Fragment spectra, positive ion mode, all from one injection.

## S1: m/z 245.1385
strong (>30%): 245.1383 [C12H21O5+ precursor] 227.1280 [C12H19O4+ loss of H2O] 163.1120 [C11H15O+ loss of CH6O4] 139.1116 [C9H15O+] 121.1013 95.0856 [C7H11+]
medium (5-30%): 227.1067 185.1171 [C10H17O3+ loss of C2H4O2] 181.1224 [C11H17O2+ loss of CH2O2 + H2O] 181.0868 [C10H13O3+ loss of C2H8O2] 167.1069 [C10H15O2+ loss of C2H6O3] 163.0755 [C10H11O2+ loss of C2H10O3] 157.1012 153.0909 [C9H13O2+ loss of C3H8O3] 149.0960 [C10H13O+ loss of C2H8O4] 145.1013 [C11H13+] 141.0916 [C8H13O2+] 139.0755 [C8H11O2+] 135.1169 [C10H15+] 135.0804 [C9H11O+] 131.0855 [C10H11+] 125.0600 [C7H9O2+] 123.1167 [C9H15+] 123.0807 [C8H11O+] 119.0855 [C9H11+] 113.0597 [C6H9O2+] 111.1170 [C8H15+] 111.0441 [C6H7O2+] 109.1013 [C8H13+] 107.0857 [C8H11+] 97.0650 [C6H9O+] 93.0700 [C7H9+] 85.0650 [C5H9O+] 83.0857 [C6H11+] 81.0701 [C6H9+] 79.0544 [C6H7+]
Which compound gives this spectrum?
Composition C12H21O5+; not identified further. RT = 425 s

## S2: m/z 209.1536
strong (>30%): 209.1534 [C13H21O2+ precursor]
medium (5-30%): 191.1429 [C13H19O+ loss of H2O] 191.1067 177.0912 163.1117 [C11H15O+ loss of C2H6O] 153.0914 [C9H13O2+ loss of C4H8] 151.1117 [C10H15O+ loss of C3H6O] 149.1328 [C11H17+ loss of C2H4O2] 149.0963 [C10H13O+ loss of C3H8O] 135.1169 [C10H15+ loss of C3H6O2] 135.0804 [C9H11O+ loss of C4H10O] 133.1013 [C10H13+ loss of C3H8O2] 131.0856 [C10H11+ loss of C3H10O2] 121.1013 111.0441 [C6H7O2+ loss of C7H14] 109.1013 [C8H13+] 107.0856 [C8H11+] 93.0701 [C7H9+] 83.0495 [C5H7O+] 81.0701 [C6H9+]
weak (<5%): 173.1330 [C13H17+ loss of 2 H2O] 167.1076 [C10H15O2+ loss of C3H6] 153.1277 [C10H17O+ loss of C3H4O] 151.0757 [C9H11O2+ loss of C4H10] 145.1013 [C11H13+ loss of C2H8O2] 125.0960 [C8H13O+ loss of C5H8O] 123.0806 [C8H11O+ loss of C5H10O] 121.0647 [C8H9O+ loss of C5H12O] 119.0854 [C9H11+ loss of C4H10O2] 111.0804 [C7H11O+ loss of C6H10O] 109.0649 [C7H9O+] 105.0701 [C8H9+] 97.0651 [C6H9O+] 95.0857 [C7H11+] 91.0541 [C7H7+] 79.0545 [C6H7+]
Which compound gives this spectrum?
Composition C13H21O2+; not identified further. RT = 425 s

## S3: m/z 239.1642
strong (>30%): 239.1643 [C14H23O3+ precursor] 123.0805 [C8H11O+]
medium (5-30%): 221.1534 [C14H21O2+ loss of H2O] 221.1175 211.1693 [C13H23O2+ loss of CO] 207.1020 197.1535 [C12H21O2+ loss of C2H2O] 195.0805 193.1227 [C12H17O2+ loss of C2H6O] 185.1326 [C14H17+ loss of 3 H2O] 179.1428 [C12H19O+ loss of C2H4O2] 179.1069 [C11H15O2+ loss of C3H8O] 175.1483 [C13H19+ loss of CH2O2 + H2O] 163.1117 [C11H15O+ loss of C3H8O2] 163.0754 161.1326 [C12H17+ loss of C2H6O3] 161.0963 [C11H13O+ loss of C3H10O2] 147.1169 [C11H15+ loss of C3H8O3] 145.1013 [C11H13+ loss of C3H10O3] 137.0963 [C9H13O+] 135.1168 [C10H15+] 133.1012 [C10H13+] 125.0598 [C7H9O2+] 123.1168 [C9H15+] 121.1013 119.0856 [C9H11+] 109.1013 [C8H13+] 107.0856 [C8H11+] 105.0699 [C8H9+] 105.0336 [C7H5O+] 101.0598 [C5H9O2+] 99.0441 [C5H7O2+] 97.0649 [C6H9O+] 95.0857 [C7H11+] 93.0699 [C7H9+] 81.0701 [C6H9+]
Which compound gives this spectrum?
C14H23O3+; most likely C14H22O3 as [M+H]+. No structure assigned. RT = 425 s.
Ranked candidates for C14H22O3 [M+H]+: 2-[(3S,4R)-4-methyl-2-oxo-3-(3-oxobutyl)cyclohexyl]propanal, CC(=O)CCC1C(=O)C(C(C)C=O)CCC1C: 6%; 10,16-dioxatetracyclo[7.6.1.01,11.04,9]hexadecan-11-ol, OC12CCCCC13CCC1CCCCC1(O2)O3: 5%; something else: 89%

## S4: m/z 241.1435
strong (>30%): 241.1432 [C13H21O4+ precursor] 227.1279 [C12H19O4+ loss of CH2] 223.1327 [C13H19O3+ loss of H2O] 209.1174 [C12H17O3+ loss of CH4O] 191.1067 [C12H15O2+ loss of CH6O2] 181.1223 [C11H17O2+ loss of C2H4O2] 163.1118 [C11H15O+ loss of C2H6O3] 145.1012 [C11H13+ loss of C2H8O4] 135.1169 [C10H15+] 121.1012 115.0390 [C5H7O3+] 111.0441 [C6H7O2+]
medium (5-30%): 205.1224 [C13H17O2+ loss of 2 H2O] 195.1380 [C12H19O2+ loss of CH2O2] 177.1275 [C12H17O+ loss of CH2O2 + H2O] 173.0961 [C12H13O+ loss of CH8O3] 167.1068 [C10H15O2+ loss of C3H6O2] 159.1171 [C12H15+ loss of CH6O4] 153.1276 [C10H17O+ loss of C3H4O3] 149.0961 [C10H13O+ loss of C3H8O3] 139.1117 [C9H15O+] 137.0960 [C9H13O+] 131.0857 [C10H11+] 125.0598 [C7H9O2+] 123.0804 [C8H11O+] 121.0652 [C8H9O+] 119.0856 [C9H11+] 111.0806 [C7H11O+] 109.1013 [C8H13+] 107.0856 [C8H11+] 99.0443 [C5H7O2+] 97.0648 [C6H9O+] 95.0856 [C7H11+] 93.0700 [C7H9+] 83.0493 [C5H7O+] 81.0701 [C6H9+]
Best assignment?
Composition C13H21O4+; not identified further. RT = 424 s

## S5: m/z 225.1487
strong (>30%): 207.1381 [C13H19O2+ loss of H2O] 189.1274 [C13H17O+ loss of 2 H2O] 161.1326 [C12H17+ loss of CH2O2 + H2O]
medium (5-30%): 225.1483 [C13H21O3+ precursor] 208.1415 179.1431 [C12H19O+ loss of CH2O2] 171.1170 [C13H15+ loss of 3 H2O] 165.0911 [C10H13O2+ loss of C3H8O] 151.0753 [C9H11O2+ loss of C4H10O] 149.1326 [C11H17+ loss of C2H4O3] 147.1168 [C11H15+ loss of C2H6O3] 141.0910 [C8H13O2+ loss of C5H8O] 137.0962 [C9H13O+ loss of C4H8O2] 133.1012 [C10H13+ loss of C3H8O3] 125.0597 [C7H9O2+] 123.0805 [C8H11O+] 121.1013 119.0856 [C9H11+] 109.1013 [C8H13+] 109.0650 [C7H9O+] 107.0856 [C8H11+] 105.0699 [C8H9+] 97.0649 [C6H9O+] 95.0856 [C7H11+] 93.0700 [C7H9+] 91.0543 [C7H7+] 81.0701 [C6H9+] 79.0545 [C6H7+]
weak (<5%): 179.1077 165.1276 [C11H17O+ loss of C2H4O2] 149.0966 145.1015 [C11H13+ loss of C2H8O3] 123.1169 [C9H15+] 113.0600 [C6H9O2+] 111.0805 85.0651 [C5H9O+]
Best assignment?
C13H21O3+; most likely C13H20O3 as [M+H]+. No structure assigned. RT = 427 s

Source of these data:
Source given for the study: environmental samples
Preparation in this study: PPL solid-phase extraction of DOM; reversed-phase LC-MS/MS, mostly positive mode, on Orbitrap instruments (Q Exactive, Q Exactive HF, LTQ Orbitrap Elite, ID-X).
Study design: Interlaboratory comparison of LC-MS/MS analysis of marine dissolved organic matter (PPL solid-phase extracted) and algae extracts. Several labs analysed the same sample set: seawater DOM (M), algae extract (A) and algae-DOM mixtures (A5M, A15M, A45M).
Method: laboratory 1
Material: algae extract 45% in marine DOM
Extract: PPL solid-phase extraction
Study: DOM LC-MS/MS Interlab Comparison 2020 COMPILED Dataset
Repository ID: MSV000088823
